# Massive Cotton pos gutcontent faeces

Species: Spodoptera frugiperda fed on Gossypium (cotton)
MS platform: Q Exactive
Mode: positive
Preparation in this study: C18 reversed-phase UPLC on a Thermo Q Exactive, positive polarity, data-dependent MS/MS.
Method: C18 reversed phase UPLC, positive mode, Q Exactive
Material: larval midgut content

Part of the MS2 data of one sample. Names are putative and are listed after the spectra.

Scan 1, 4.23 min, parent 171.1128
peakList = [(69.0704,0.01,"C5H9+"),(72.0451,0.03,"C3H6NO+"),(72.0815,0.01,"C4H10N+"),(83.0861,0.01,"C6H11+"),(84.0450,0.07,"C4H6NO+"),(84.0814,0.13,"C5H10N+"),(86.0969,0.01,"C5H12N+"),(89.0715,0.05,"C3H9N2O+"),(111.0557,0.02,"C5H7N2O+"),(115.0394,0.03),(125.0237,0.02),(125.0712,0.02,"C6H9N2O+"),(125.1076,0.08,"C7H13N2+"),(130.0501,0.03),(130.0864,0.03,"C6H12NO2+"),(148.0275,0.01),(153.0660,0.05),(171.1128,1.00,"C8H15N2O2+ precursor")]
Scan 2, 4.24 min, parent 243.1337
peakList = [(70.0658,0.11,"C4H8N+"),(72.0814,0.05,"C4H10N+"),(82.0658,0.06,"C5H8N+"),(84.0450,0.58,"C4H6NO+"),(84.0814,0.07,"C5H10N+"),(86.0970,0.95,"C5H12N+"),(129.0663,0.16,"C5H9N2O2+"),(132.1021,0.67,"C6H14NO2+"),(145.9661,0.11),(149.9612,0.09),(161.9612,0.10),(173.9613,0.05),(179.1182,0.07,"C10H15N2O+"),(191.9719,0.06),(197.1286,1.00,"C10H17N2O2+"),(219.9668,0.16),(225.1235,0.45,"C11H17N2O3+"),(243.1340,0.33,"C11H19N2O4+ precursor")]
Scan 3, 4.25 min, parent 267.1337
peakList = [(59.0611,1.00,"C2H7N2+"),(74.0607,0.12,"C3H8NO+"),(120.0811,0.80,"C8H10N+"),(148.0395,0.05,"C8H6NO2+"),(149.0235,0.06,"C8H5O3+"),(161.0712,0.05,"C9H9N2O+"),(165.0547,0.06,"C9H9O3+"),(166.0863,0.11,"C9H12NO2+"),(180.0656,0.07,"C9H10NO3+"),(181.0499,0.06,"C9H9O4+"),(189.0660,0.11,"C10H9N2O2+"),(208.0604,0.08,"C10H10NO4+"),(209.0445,0.09),(209.1286,0.06,"C11H17N2O2+"),(217.0608,0.04),(221.0922,0.06,"C11H13N2O3+"),(249.0871,0.07),(267.1331,0.09,"C13H19N2O4+ precursor")]
Scan 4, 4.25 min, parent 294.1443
peakList = [(70.0659,0.13),(72.0814,0.30),(84.0449,0.16,"C4H6NO+"),(84.0813,0.06,"C5H10N+"),(86.0970,0.27,"C5H12N+"),(120.0810,1.00,"C8H10N+"),(130.0500,0.45,"C5H8NO3+"),(147.0765,0.92,"C5H11N2O3+"),(159.0764,0.05),(165.1020,0.05,"C9H13N2O+"),(166.0864,0.06),(175.1191,0.15),(188.1395,0.06),(231.1125,0.05),(234.0353,0.12),(276.1341,0.08,"C14H18N3O3+"),(277.1187,0.11,"C14H17N2O4+"),(294.1446,0.37,"C14H20N3O4+ precursor")]
Scan 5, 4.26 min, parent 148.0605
peakList = [(81.0430,0.04),(84.0450,1.00,"C4H6NO+"),(88.9530,0.05),(102.0554,0.34,"C4H8NO2+"),(130.0503,0.34,"C5H8NO3+"),(138.0340,0.08),(148.0609,0.11,"C5H10NO4+ precursor")]

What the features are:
1 (171.1128): The ion is C8H15N2O2+. Confidence 0.99.
2 (243.1337): The ion is C11H19N2O4+. Likely class: Carboxylic acids and derivatives. Confidence 1.00.
3 (267.1337): Best ion formula, uncertain: C13H19N2O4+. Likely class: Carboxylic acids and derivatives.
4 (294.1443): Formula C14H19N3O4, ion [M+H]+. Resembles Phe-Gln (NC(=O)CCC(NC(=O)C(N)Cc1ccccc1)C(=O)O) but not peak for peak; possibly an isomer.
5 (148.0605): The ion is C5H10NO4+. Likely class: Carboxylic acids and derivatives. Possibly formed in the source. Confidence 1.00.
